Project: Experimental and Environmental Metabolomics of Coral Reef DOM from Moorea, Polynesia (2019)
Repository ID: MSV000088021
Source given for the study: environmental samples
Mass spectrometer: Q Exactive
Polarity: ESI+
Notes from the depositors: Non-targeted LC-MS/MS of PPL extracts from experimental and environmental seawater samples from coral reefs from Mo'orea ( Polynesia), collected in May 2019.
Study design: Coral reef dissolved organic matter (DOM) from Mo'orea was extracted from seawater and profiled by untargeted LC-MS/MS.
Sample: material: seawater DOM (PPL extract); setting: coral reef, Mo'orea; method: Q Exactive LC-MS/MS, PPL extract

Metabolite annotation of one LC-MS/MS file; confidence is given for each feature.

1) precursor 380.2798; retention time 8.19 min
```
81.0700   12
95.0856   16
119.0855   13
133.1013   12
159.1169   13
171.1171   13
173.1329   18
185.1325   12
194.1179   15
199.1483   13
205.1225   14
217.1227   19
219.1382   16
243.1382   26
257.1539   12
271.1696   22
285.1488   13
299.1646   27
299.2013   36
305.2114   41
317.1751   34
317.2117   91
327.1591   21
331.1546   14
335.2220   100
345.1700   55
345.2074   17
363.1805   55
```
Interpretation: Likely formula C22H34O4 ([M+NH4]+, ion C22H38NO4+). Confidence 0.97.

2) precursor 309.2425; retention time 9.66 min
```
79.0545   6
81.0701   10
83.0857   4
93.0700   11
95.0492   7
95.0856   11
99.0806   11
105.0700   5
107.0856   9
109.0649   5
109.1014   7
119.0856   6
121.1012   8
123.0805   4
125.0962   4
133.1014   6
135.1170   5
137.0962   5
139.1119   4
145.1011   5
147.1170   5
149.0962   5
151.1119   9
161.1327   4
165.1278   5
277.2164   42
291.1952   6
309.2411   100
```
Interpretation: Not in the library, but it fragments like FA 18:3;O offset by +14.0157 = +CH2. So [M+H]+ of C19H32O3. Treat the relationship as a lead only.

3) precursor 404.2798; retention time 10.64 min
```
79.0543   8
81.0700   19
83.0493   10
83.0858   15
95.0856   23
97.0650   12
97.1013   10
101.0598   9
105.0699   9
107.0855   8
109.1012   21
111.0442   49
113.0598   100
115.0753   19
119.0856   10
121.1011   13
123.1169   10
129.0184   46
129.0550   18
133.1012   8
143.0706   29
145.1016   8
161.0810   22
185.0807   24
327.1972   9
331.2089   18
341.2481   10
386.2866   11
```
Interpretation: Ion formula probably C24H38NO4+. Confidence 0.72.

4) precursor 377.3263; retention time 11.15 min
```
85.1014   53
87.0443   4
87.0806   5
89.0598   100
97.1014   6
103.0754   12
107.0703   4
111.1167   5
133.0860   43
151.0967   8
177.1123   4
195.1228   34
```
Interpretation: Level 3: related to the [M+H]+ ion of Laureth-5, CCCCCCCCCCCCOCCOCCOCCOCCOCCO, with -CH2O (-30.0106 Da). Likely C21H44O5, observed as [M+H]+. The link is tentative.

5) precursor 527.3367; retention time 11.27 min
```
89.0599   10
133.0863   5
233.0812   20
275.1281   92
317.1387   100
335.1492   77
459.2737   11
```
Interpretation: Likely formula C32H46O6 ([M+H]+, ion C32H47O6+). Confidence 0.93.
Candidates for C32H46O6 [M+H]+, with the chance of each: C=C(C)C(CC=C(C)C)CC1(CC=C(C)C)C(=O)C2=C(OC(C)C(C)C2=O)C(C(CCC)CC(=O)O)=C1O 0.48; C=C(C)C1C(CC2(CC=C(C)C)C(=O)C(C(CCC)CC(=O)O)=C3OC(C)(C)CC(=O)C3=C2O)CC1(C)C 0.16; C=C(C)CCC(CC1(CC=C(C)C)C(=O)C(C(CCC)CC(=O)O)=C(O)C2=C1OC(C)C(C)C2=O)C(=C)C 0.12; C=C(C)C1CC(CC2(CC=C(C)C)C(=O)C3=C(OC(C)C(C)C3=O)C(C(CCC)CC(=O)O)=C2O)C1(C)C 0.05; other 0.19
